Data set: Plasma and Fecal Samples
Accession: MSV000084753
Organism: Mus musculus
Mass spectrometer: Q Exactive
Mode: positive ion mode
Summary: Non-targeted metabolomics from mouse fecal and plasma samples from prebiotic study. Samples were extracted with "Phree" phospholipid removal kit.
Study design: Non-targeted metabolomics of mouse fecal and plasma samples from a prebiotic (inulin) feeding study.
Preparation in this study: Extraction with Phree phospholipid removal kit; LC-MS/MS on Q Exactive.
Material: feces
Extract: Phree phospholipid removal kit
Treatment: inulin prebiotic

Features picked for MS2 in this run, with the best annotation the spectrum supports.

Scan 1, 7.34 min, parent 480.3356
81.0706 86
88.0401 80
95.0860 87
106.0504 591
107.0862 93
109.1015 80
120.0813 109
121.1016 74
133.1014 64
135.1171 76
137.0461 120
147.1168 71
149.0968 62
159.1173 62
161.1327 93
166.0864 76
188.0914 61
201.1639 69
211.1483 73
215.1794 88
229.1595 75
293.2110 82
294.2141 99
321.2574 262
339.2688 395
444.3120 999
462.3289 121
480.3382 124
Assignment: C27H46NO6+; most likely C27H45NO6 as [M+H]+. No structure assigned.
Peaks: 81.0706 = C6H9+; 88.0401 = C3H6NO2+; 95.0860 = C7H11+; 106.0504 = C3H8NO3+; 107.0862 = C8H11+; 109.1015 = C8H13+; 120.0813 = C8H10N+; 121.1016 = C9H13+; 133.1014 = C10H13+; 135.1171 = C10H15+; 147.1168 = C11H15+; 149.0968 = C10H13O+; 159.1173 = C12H15+; 161.1327 = C12H17+; 166.0864 = C9H12NO2+; 188.0914 = C8H14NO4+; 201.1639 = C15H21+; 211.1483 = C16H19+; 215.1794 = C16H23+; 229.1595 = C16H21O+; 293.2110 = C18H29O3+; 321.2574 = C24H33+; 339.2688 = C24H35O+; 444.3120 = C27H42NO4+ (2 H2O lost); 480.3382 = precursor

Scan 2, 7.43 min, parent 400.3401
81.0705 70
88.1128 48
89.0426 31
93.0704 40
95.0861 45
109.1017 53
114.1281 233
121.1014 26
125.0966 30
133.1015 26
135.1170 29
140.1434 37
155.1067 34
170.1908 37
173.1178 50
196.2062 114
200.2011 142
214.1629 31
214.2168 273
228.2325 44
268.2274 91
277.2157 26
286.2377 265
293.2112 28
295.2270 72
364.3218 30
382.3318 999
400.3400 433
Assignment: Composition C23H46NO4+; not identified further.
Peaks: 81.0705 = C6H9+; 88.1128 = C5H14N+; 93.0704 = C7H9+; 95.0861 = C7H11+; 109.1017 = C8H13+; 114.1281 = C7H16N+; 173.1178 = C9H17O3+; 196.2062 = C13H26N+; 200.2011 = C12H26NO+; 214.2168 = C13H28NO+; 228.2325 = C14H30NO+; 268.2274 = C16H30NO2+; 286.2377 = C16H32NO3+; 382.3318 = C23H44NO3+ (H2O lost); 400.3400 = precursor

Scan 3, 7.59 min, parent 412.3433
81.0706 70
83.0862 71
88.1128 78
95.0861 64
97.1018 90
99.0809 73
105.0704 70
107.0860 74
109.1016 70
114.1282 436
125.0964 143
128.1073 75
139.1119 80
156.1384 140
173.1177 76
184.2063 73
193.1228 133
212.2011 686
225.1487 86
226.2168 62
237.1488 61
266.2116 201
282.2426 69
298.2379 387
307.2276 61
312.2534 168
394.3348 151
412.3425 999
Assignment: Precursor ion composition C24H46NO4+; no structure assigned.
Peaks: 81.0706 = C6H9+; 83.0862 = C6H11+; 88.1128 = C5H14N+; 95.0861 = C7H11+; 97.1018 = C7H13+; 99.0809 = C6H11O+; 105.0704 = C8H9+; 107.0860 = C8H11+; 109.1016 = C8H13+; 114.1282 = C7H16N+; 125.0964 = C8H13O+; 128.1073 = C7H14NO+; 139.1119 = C9H15O+; 156.1384 = C9H18NO+; 173.1177 = C9H17O3+; 184.2063 = C12H26N+; 193.1228 = C12H17O2+; 212.2011 = C13H26NO+; 225.1487 = C13H21O3+; 226.2168 = C14H28NO+; 266.2116 = C16H28NO2+; 282.2426 = C17H32NO2+; 298.2379 = C17H32NO3+; 312.2534 = C18H34NO3+; 412.3425 = precursor

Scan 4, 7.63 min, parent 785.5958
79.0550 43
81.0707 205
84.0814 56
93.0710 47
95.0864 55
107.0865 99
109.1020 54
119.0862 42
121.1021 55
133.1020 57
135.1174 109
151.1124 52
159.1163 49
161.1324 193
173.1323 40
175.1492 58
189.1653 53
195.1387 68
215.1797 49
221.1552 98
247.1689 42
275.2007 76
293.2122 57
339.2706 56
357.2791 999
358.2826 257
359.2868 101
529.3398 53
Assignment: Composition C48H81O8+; not identified further. Class: Steroids and steroid derivatives.
Chance of each structure for C24H40O4 [2M+H]+: 0.30 Hyodeoxycholic acid, CC(CCC(=O)O)C1CCC2C3CC(O)C4CC(O)CCC4(C)C3CCC12C; 0.12 ChenoDeoxyCholic acid, CC(CCC(=O)O)C1CCC2C3C(O)CC4CC(O)CCC4(C)C3CCC12C; 0.04 CC(CCC(=O)O)C1CCC2C3CCC4CC(O)CCC4(C)C3C(O)CC12C; 0.54 other
Peaks: 79.0550 = C6H7+; 81.0707 = C6H9+; 93.0710 = C7H9+; 95.0864 = C7H11+; 107.0865 = C8H11+; 109.1020 = C8H13+; 119.0862 = C9H11+; 121.1021 = C9H13+; 133.1020 = C10H13+; 135.1174 = C10H15+; 151.1124 = C10H15O+; 159.1163 = C12H15+; 161.1324 = C12H17+; 173.1323 = C13H17+; 175.1492 = C13H19+; 189.1653 = C14H21+; 195.1387 = C12H19O2+; 215.1797 = C16H23+; 221.1552 = C14H21O2+; 247.1689 = C16H23O2+; 275.2007 = C18H27O2+; 293.2122 = C18H29O3+; 339.2706 = C24H35O+; 357.2791 = C24H37O2+

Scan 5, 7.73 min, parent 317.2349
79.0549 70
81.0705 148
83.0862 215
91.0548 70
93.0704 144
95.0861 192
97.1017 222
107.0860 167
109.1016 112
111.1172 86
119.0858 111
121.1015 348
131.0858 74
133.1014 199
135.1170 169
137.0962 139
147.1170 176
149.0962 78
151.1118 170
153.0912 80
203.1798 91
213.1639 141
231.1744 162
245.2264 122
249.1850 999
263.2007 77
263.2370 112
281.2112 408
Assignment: C17H33O5+; most likely C17H32O5 as [M+H]+. No structure assigned.
Peaks: 79.0549 = C6H7+; 81.0705 = C6H9+; 83.0862 = C6H11+; 91.0548 = C7H7+; 93.0704 = C7H9+; 95.0861 = C7H11+; 97.1017 = C7H13+; 107.0860 = C8H11+; 109.1016 = C8H13+; 111.1172 = C8H15+; 119.0858 = C9H11+; 121.1015 = C9H13+; 131.0858 = C10H11+; 133.1014 = C10H13+; 135.1170 = C10H15+; 137.0962 = C9H13O+; 147.1170 = C11H15+; 149.0962 = C10H13O+; 151.1118 = C10H15O+; 153.0912 = C9H13O2+; 203.1798 = C15H23+; 213.1639 = C16H21+; 231.1744 = C16H23O+ (CH10O4 lost); 249.1850 = C16H25O2+ (CH8O3 lost); 263.2007 = C17H27O2+ (3 H2O lost); 281.2112 = C17H29O3+ (2 H2O lost)

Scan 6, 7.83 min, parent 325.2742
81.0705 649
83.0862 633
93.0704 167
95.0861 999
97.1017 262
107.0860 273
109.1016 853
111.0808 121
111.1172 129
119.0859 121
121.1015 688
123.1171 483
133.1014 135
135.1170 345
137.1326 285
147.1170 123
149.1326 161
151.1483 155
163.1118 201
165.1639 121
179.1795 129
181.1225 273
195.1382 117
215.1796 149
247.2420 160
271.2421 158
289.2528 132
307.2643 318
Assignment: Composition C20H37O3+; not identified further.
Peaks: 81.0705 = C6H9+; 83.0862 = C6H11+; 93.0704 = C7H9+; 95.0861 = C7H11+; 97.1017 = C7H13+; 107.0860 = C8H11+; 109.1016 = C8H13+; 111.0808 = C7H11O+; 111.1172 = C8H15+; 119.0859 = C9H11+; 121.1015 = C9H13+; 123.1171 = C9H15+; 133.1014 = C10H13+; 135.1170 = C10H15+; 137.1326 = C10H17+; 147.1170 = C11H15+; 149.1326 = C11H17+; 151.1483 = C11H19+; 163.1118 = C11H15O+; 165.1639 = C12H21+; 179.1795 = C13H23+; 181.1225 = C11H17O2+; 195.1382 = C12H19O2+; 247.2420 = C18H31+ (C2H6O3 lost); 271.2421 = C20H31+ (3 H2O lost); 289.2528 = C20H33O+ (2 H2O lost); 307.2643 = C20H35O2+ (H2O lost)

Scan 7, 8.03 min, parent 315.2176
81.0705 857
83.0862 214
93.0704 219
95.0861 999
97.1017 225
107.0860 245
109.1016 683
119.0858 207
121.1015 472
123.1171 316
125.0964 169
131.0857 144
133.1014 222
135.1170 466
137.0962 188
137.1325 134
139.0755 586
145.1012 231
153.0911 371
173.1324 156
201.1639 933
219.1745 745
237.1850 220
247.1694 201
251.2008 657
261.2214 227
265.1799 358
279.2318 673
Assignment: C17H31O5+; most likely C17H30O5 as [M+H]+. No structure assigned.
Peaks: 81.0705 = C6H9+; 83.0862 = C6H11+; 93.0704 = C7H9+; 95.0861 = C7H11+; 97.1017 = C7H13+; 107.0860 = C8H11+; 109.1016 = C8H13+; 119.0858 = C9H11+; 121.1015 = C9H13+; 123.1171 = C9H15+; 125.0964 = C8H13O+; 131.0857 = C10H11+; 133.1014 = C10H13+; 135.1170 = C10H15+; 137.0962 = C9H13O+; 137.1325 = C10H17+; 139.0755 = C8H11O2+; 145.1012 = C11H13+; 153.0911 = C9H13O2+; 173.1324 = C13H17+; 201.1639 = C15H21+; 219.1745 = C15H23O+ (C2H8O4 lost); 237.1850 = C15H25O2+ (C2H6O3 lost); 247.1694 = C16H23O2+ (CH8O3 lost); 251.2008 = C16H27O2+ (CH2O2 + H2O lost); 265.1799 = C16H25O3+ (CH6O2 lost)

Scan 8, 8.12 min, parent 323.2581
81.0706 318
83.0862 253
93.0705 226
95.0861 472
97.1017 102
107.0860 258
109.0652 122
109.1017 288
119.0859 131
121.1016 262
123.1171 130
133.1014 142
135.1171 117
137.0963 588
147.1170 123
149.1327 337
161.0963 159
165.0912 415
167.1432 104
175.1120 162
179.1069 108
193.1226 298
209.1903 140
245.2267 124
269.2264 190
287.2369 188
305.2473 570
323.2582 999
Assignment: Composition C20H35O3+; not identified further.
Peaks: 81.0706 = C6H9+; 83.0862 = C6H11+; 93.0705 = C7H9+; 95.0861 = C7H11+; 97.1017 = C7H13+; 107.0860 = C8H11+; 109.0652 = C7H9O+; 109.1017 = C8H13+; 119.0859 = C9H11+; 121.1016 = C9H13+; 123.1171 = C9H15+; 133.1014 = C10H13+; 135.1171 = C10H15+; 137.0963 = C9H13O+; 147.1170 = C11H15+; 149.1327 = C11H17+; 161.0963 = C11H13O+; 165.0912 = C10H13O2+; 167.1432 = C11H19O+; 175.1120 = C12H15O+; 179.1069 = C11H15O2+; 193.1226 = C12H17O2+; 209.1903 = C14H25O+; 245.2267 = C18H29+ (C2H6O3 lost); 269.2264 = C20H29+ (3 H2O lost); 287.2369 = C20H31O+ (2 H2O lost); 305.2473 = C20H33O2+ (H2O lost); 323.2582 = precursor

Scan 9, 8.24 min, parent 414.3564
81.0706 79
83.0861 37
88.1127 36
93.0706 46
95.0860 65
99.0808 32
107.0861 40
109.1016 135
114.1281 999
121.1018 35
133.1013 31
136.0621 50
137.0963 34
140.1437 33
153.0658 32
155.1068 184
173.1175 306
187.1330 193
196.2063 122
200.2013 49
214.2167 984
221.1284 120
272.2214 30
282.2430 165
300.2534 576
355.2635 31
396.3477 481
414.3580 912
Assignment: Composition C24H48NO4+; not identified further.
Peaks: 81.0706 = C6H9+; 93.0706 = C7H9+; 95.0860 = C7H11+; 107.0861 = C8H11+; 109.1016 = C8H13+; 114.1281 = C7H16N+; 155.1068 = C9H15O2+; 173.1175 = C9H17O3+; 187.1330 = C10H19O3+; 196.2063 = C13H26N+; 200.2013 = C12H26NO+; 214.2167 = C13H28NO+; 282.2430 = C17H32NO2+; 300.2534 = C17H34NO3+; 396.3477 = C24H46NO3+ (H2O lost); 414.3580 = precursor

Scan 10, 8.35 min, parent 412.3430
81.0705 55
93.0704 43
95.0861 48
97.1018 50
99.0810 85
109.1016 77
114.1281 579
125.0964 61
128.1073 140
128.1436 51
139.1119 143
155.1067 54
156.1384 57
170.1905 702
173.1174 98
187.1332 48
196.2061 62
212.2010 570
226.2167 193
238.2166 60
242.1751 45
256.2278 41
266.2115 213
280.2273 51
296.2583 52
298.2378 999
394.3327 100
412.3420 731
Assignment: Precursor ion composition C24H46NO4+; no structure assigned.
Peaks: 81.0705 = C6H9+; 93.0704 = C7H9+; 95.0861 = C7H11+; 97.1018 = C7H13+; 99.0810 = C6H11O+; 109.1016 = C8H13+; 114.1281 = C7H16N+; 125.0964 = C8H13O+; 128.1073 = C7H14NO+; 128.1436 = C8H18N+; 139.1119 = C9H15O+; 155.1067 = C9H15O2+; 156.1384 = C9H18NO+; 170.1905 = C11H24N+; 173.1174 = C9H17O3+; 187.1332 = C10H19O3+; 196.2061 = C13H26N+; 212.2010 = C13H26NO+; 226.2167 = C14H28NO+; 238.2166 = C15H28NO+; 242.1751 = C13H24NO3+; 256.2278 = C15H30NO2+; 266.2115 = C16H28NO2+; 280.2273 = C17H30NO2+; 296.2583 = C18H34NO2+; 298.2378 = C17H32NO3+; 394.3327 = C24H44NO3+ (H2O lost); 412.3420 = precursor

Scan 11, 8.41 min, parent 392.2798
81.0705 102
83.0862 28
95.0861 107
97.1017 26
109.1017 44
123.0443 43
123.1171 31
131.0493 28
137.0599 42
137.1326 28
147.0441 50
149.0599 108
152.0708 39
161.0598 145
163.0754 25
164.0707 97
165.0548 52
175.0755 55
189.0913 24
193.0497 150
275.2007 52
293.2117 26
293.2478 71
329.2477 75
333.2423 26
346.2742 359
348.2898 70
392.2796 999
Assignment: C23H38NO4+; most likely C23H37NO4 as [M+H]+. No structure assigned. Class: Carboxylic acids and derivatives.
Chance of each structure for C23H37NO4 [M+H]+: 0.16 CCCCCCCCCC=CCCCNC(Cc1ccc(O)c(O)c1)C(=O)O (in silico); 0.84 other
Peaks: 81.0705 = C6H9+; 83.0862 = C6H11+; 95.0861 = C7H11+; 97.1017 = C7H13+; 109.1017 = C8H13+; 123.0443 = C7H7O2+; 123.1171 = C9H15+; 131.0493 = C9H7O+; 137.0599 = C8H9O2+; 137.1326 = C10H17+; 147.0441 = C9H7O2+; 149.0599 = C9H9O2+; 152.0708 = C8H10NO2+; 161.0598 = C10H9O2+; 163.0754 = C10H11O2+; 164.0707 = C9H10NO2+; 165.0548 = C9H9O3+; 175.0755 = C11H11O2+; 189.0913 = C12H13O2+; 193.0497 = C10H9O4+; 275.2007 = C18H27O2+; 293.2117 = C18H29O3+ (C5H9NO lost); 293.2478 = C19H33O2+ (C4H5NO2 lost); 329.2477 = C22H33O2+ (CH5NO2 lost); 333.2423 = C21H33O3+ (C2H5NO lost); 346.2742 = C22H36NO2+ (CH2O2 lost); 348.2898 = C22H38NO2+ (CO2 lost); 392.2796 = precursor

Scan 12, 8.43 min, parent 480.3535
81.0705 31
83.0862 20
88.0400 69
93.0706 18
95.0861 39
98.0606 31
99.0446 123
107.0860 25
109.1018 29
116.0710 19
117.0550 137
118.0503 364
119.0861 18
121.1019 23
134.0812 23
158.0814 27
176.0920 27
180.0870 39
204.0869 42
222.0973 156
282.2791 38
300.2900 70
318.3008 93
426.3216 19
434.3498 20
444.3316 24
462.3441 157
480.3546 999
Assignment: Best ion formula, uncertain: C24H50NO8+.
Peaks: 81.0705 = C6H9+; 83.0862 = C6H11+; 88.0400 = C3H6NO2+; 93.0706 = C7H9+; 95.0861 = C7H11+; 98.0606 = C5H8NO+; 99.0446 = C5H7O2+; 107.0860 = C8H11+; 109.1018 = C8H13+; 116.0710 = C5H10NO2+; 117.0550 = C5H9O3+; 118.0503 = C4H8NO3+; 119.0861 = C9H11+; 121.1019 = C9H13+; 134.0812 = C5H12NO3+; 158.0814 = C7H12NO3+; 176.0920 = C7H14NO4+; 180.0870 = C6H14NO5+; 204.0869 = C8H14NO5+; 222.0973 = C8H16NO6+; 282.2791 = C18H36NO+; 300.2900 = C18H38NO2+; 318.3008 = C18H40NO3+; 426.3216 = C24H44NO5+ (3 H2O lost); 434.3498 = C23H48NO6+ (CH2O2 lost); 444.3316 = C24H46NO6+ (2 H2O lost); 462.3441 = C24H48NO7+ (H2O lost); 480.3546 = precursor

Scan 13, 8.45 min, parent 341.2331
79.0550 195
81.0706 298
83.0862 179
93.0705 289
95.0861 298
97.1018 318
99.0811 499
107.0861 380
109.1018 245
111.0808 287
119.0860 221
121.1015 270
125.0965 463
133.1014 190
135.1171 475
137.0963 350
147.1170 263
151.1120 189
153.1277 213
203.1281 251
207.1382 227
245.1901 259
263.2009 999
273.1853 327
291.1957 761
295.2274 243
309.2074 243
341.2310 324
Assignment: Best ion formula, uncertain: C19H33O5+.
Peaks: 79.0550 = C6H7+; 81.0706 = C6H9+; 83.0862 = C6H11+; 93.0705 = C7H9+; 95.0861 = C7H11+; 97.1018 = C7H13+; 99.0811 = C6H11O+; 107.0861 = C8H11+; 109.1018 = C8H13+; 111.0808 = C7H11O+; 119.0860 = C9H11+; 121.1015 = C9H13+; 125.0965 = C8H13O+; 133.1014 = C10H13+; 135.1171 = C10H15+; 137.0963 = C9H13O+; 147.1170 = C11H15+; 151.1120 = C10H15O+; 153.1277 = C10H17O+; 203.1281 = C10H19O4+; 207.1382 = C13H19O2+; 245.1901 = C17H25O+ (C2H8O4 lost); 263.2009 = C17H27O2+ (C2H6O3 lost); 273.1853 = C18H25O2+ (CH8O3 lost); 291.1957 = C18H27O3+ (CH6O2 lost); 295.2274 = C18H31O3+ (CH2O2 lost); 309.2074 = C18H29O4+ (CH4O lost); 341.2310 = precursor

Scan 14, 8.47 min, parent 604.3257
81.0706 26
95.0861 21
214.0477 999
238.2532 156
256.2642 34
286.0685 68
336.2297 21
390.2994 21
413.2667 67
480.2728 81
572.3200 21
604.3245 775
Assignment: C34H47NNaO7+; most likely C34H47NO7 as [M+Na]+. No structure assigned. Class: Steroids and steroid derivatives. Another ion of the same compound would help confirm this.
Peaks: 214.0477 = C10H9NNaO3+; 238.2532 = C16H32N+; 286.0685 = C13H13NNaO5+; 413.2667 = C24H38NaO4+; 604.3245 = precursor

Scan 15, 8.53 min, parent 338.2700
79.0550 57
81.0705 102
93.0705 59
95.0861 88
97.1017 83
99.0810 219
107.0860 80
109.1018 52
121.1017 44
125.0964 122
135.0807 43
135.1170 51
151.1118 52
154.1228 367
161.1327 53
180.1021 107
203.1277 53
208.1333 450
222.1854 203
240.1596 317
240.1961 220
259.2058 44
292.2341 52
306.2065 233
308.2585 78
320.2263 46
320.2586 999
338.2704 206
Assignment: Composition C20H36NO3+; not identified further.
Peaks: 79.0550 = C6H7+; 81.0705 = C6H9+; 93.0705 = C7H9+; 95.0861 = C7H11+; 97.1017 = C7H13+; 99.0810 = C6H11O+; 107.0860 = C8H11+; 109.1018 = C8H13+; 121.1017 = C9H13+; 125.0964 = C8H13O+; 135.0807 = C9H11O+; 135.1170 = C10H15+; 151.1118 = C10H15O+; 154.1228 = C9H16NO+; 161.1327 = C12H17+; 180.1021 = C10H14NO2+; 208.1333 = C12H18NO2+; 222.1854 = C14H24NO+; 240.1596 = C13H22NO3+ (C7H14 lost); 240.1961 = C14H26NO2+ (C6H10O lost); 259.2058 = C18H27O+ (C2H9NO2 lost); 308.2585 = C19H34NO2+ (CH2O lost); 320.2586 = C20H34NO2+ (H2O lost); 338.2704 = precursor

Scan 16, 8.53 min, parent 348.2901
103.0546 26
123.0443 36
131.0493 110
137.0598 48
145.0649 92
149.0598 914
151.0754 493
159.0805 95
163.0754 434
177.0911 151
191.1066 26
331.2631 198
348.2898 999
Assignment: Composition C22H38NO2+; not identified further. Class: Carboxylic acids and derivatives.
Peaks: 131.0493 = C9H7O+; 137.0598 = C8H9O2+; 145.0649 = C10H9O+; 149.0598 = C9H9O2+; 151.0754 = C9H11O2+; 159.0805 = C11H11O+; 163.0754 = C10H11O2+; 177.0911 = C11H13O2+; 331.2631 = C22H35O2+ (NH3 lost); 348.2898 = precursor

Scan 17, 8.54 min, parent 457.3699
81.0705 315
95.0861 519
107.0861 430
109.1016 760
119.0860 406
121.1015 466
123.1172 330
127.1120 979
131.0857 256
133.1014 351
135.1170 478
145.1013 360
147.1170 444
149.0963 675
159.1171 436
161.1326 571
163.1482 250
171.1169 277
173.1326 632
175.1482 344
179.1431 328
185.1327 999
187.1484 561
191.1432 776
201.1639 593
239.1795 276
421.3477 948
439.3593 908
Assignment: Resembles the [M+H-H2O]+ spectrum of cholestan-6-oxo-3,5-diol (LMST01010126) (CC(C)CCCC(C)C1CCC2C3CC(=O)C4(O)CC(O)CCC4(C)C3CCC12C, m/z 401.3414); the precursor differs by +C3H4O. 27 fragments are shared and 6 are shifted. Ion formula C30H49O3+. The link is tentative.
Peaks: 81.0705 = C6H9+; 95.0861 = C7H11+; 107.0861 = C8H11+; 109.1016 = C8H13+; 119.0860 = C9H11+; 121.1015 = C9H13+; 123.1172 = C9H15+; 127.1120 = C8H15O+; 131.0857 = C10H11+; 133.1014 = C10H13+; 135.1170 = C10H15+; 145.1013 = C11H13+; 147.1170 = C11H15+; 149.0963 = C10H13O+; 159.1171 = C12H15+; 161.1326 = C12H17+; 163.1482 = C12H19+; 171.1169 = C13H15+; 173.1326 = C13H17+; 179.1431 = C12H19O+; 185.1327 = C14H17+; 187.1484 = C14H19+; 191.1432 = C13H19O+; 421.3477 = C30H45O+ (2 H2O lost); 439.3593 = C30H47O2+ (H2O lost)

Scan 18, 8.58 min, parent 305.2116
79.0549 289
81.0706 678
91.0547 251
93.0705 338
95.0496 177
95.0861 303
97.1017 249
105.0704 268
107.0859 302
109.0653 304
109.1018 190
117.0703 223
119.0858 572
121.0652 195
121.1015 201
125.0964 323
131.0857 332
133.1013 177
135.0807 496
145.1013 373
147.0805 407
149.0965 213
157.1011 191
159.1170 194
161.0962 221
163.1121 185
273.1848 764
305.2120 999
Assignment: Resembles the [M+H-H2O]+ spectrum of FA 18:3;O2 (m/z 293.2111); the precursor differs by +C. (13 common, 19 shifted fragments) Ion formula C19H29O3+. The formula is firmer than the structure.
Peaks: 79.0549 = C6H7+; 81.0706 = C6H9+; 91.0547 = C7H7+; 93.0705 = C7H9+; 95.0496 = C6H7O+; 95.0861 = C7H11+; 97.1017 = C7H13+; 105.0704 = C8H9+; 107.0859 = C8H11+; 109.0653 = C7H9O+; 109.1018 = C8H13+; 117.0703 = C9H9+; 119.0858 = C9H11+; 121.0652 = C8H9O+; 121.1015 = C9H13+; 125.0964 = C8H13O+; 131.0857 = C10H11+; 133.1013 = C10H13+; 135.0807 = C9H11O+; 145.1013 = C11H13+; 147.0805 = C10H11O+; 149.0965 = C10H13O+; 157.1011 = C12H13+; 159.1170 = C12H15+; 161.0962 = C11H13O+; 163.1121 = C11H15O+; 305.2120 = precursor

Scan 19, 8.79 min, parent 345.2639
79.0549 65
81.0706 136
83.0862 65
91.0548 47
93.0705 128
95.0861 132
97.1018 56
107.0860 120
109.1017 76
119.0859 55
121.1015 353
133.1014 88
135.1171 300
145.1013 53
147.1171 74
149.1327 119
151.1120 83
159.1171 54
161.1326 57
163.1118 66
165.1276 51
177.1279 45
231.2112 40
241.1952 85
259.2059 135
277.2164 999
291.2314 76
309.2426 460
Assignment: C19H37O5+; most likely C19H36O5 as [M+H]+. No structure assigned. Class: Fatty Acyls.
Peaks: 79.0549 = C6H7+; 81.0706 = C6H9+; 83.0862 = C6H11+; 91.0548 = C7H7+; 93.0705 = C7H9+; 95.0861 = C7H11+; 97.1018 = C7H13+; 107.0860 = C8H11+; 109.1017 = C8H13+; 119.0859 = C9H11+; 121.1015 = C9H13+; 133.1014 = C10H13+; 135.1171 = C10H15+; 145.1013 = C11H13+; 147.1171 = C11H15+; 149.1327 = C11H17+; 151.1120 = C10H15O+; 159.1171 = C12H15+; 161.1326 = C12H17+; 163.1118 = C11H15O+; 165.1276 = C11H17O+; 177.1279 = C12H17O+; 241.1952 = C18H25+; 259.2059 = C18H27O+ (CH10O4 lost); 277.2164 = C18H29O2+ (CH8O3 lost); 291.2314 = C19H31O2+ (3 H2O lost); 309.2426 = C19H33O3+ (2 H2O lost)

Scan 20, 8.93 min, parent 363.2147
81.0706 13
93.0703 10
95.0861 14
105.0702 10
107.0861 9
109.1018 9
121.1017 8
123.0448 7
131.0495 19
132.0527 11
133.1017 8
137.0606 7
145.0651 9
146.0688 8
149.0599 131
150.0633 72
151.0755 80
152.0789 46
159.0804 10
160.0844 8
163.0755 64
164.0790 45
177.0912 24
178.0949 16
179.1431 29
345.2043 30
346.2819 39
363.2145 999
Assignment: Composition C19H32NaO5+; not identified further. Another ion of the same compound would help confirm this.
Peaks: 81.0706 = C6H9+; 93.0703 = C7H9+; 95.0861 = C7H11+; 105.0702 = C8H9+; 107.0861 = C8H11+; 109.1018 = C8H13+; 121.1017 = C9H13+; 123.0448 = C7H7O2+; 131.0495 = C9H7O+; 133.1017 = C10H13+; 137.0606 = C8H9O2+; 145.0651 = C10H9O+; 149.0599 = C9H9O2+; 151.0755 = C9H11O2+; 159.0804 = C11H11O+; 163.0755 = C10H11O2+; 177.0912 = C11H13O2+; 179.1431 = C12H19O+; 345.2043 = C19H30NaO4+ (H2O lost); 363.2145 = precursor

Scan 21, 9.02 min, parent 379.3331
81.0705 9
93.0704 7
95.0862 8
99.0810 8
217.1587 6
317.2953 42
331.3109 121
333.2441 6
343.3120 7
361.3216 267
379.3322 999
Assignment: Composition C23H43N2O2+; not identified further.
Peaks: 317.2953 = C21H37N2+ (C2H6O2 lost); 331.3109 = C22H39N2+ (CH4O2 lost); 361.3216 = C23H41N2O+ (H2O lost); 379.3322 = precursor

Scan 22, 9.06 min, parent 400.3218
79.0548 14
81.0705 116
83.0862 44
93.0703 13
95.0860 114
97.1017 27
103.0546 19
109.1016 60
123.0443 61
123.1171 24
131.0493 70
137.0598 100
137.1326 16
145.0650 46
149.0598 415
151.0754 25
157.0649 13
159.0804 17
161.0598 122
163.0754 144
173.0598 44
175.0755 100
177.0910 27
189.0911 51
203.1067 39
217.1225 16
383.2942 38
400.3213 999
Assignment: C26H42NO2+ fits the precursor and fragments; [M+H]+ of C26H41NO2. Structure not assigned.
Peaks: 81.0705 = C6H9+; 83.0862 = C6H11+; 95.0860 = C7H11+; 97.1017 = C7H13+; 103.0546 = C8H7+; 109.1016 = C8H13+; 123.0443 = C7H7O2+; 123.1171 = C9H15+; 131.0493 = C9H7O+; 137.0598 = C8H9O2+; 145.0650 = C10H9O+; 149.0598 = C9H9O2+; 151.0754 = C9H11O2+; 159.0804 = C11H11O+; 161.0598 = C10H9O2+; 163.0754 = C10H11O2+; 173.0598 = C11H9O2+; 175.0755 = C11H11O2+; 177.0910 = C11H13O2+; 189.0911 = C12H13O2+; 203.1067 = C13H15O2+; 383.2942 = C26H39O2+ (NH3 lost); 400.3213 = precursor
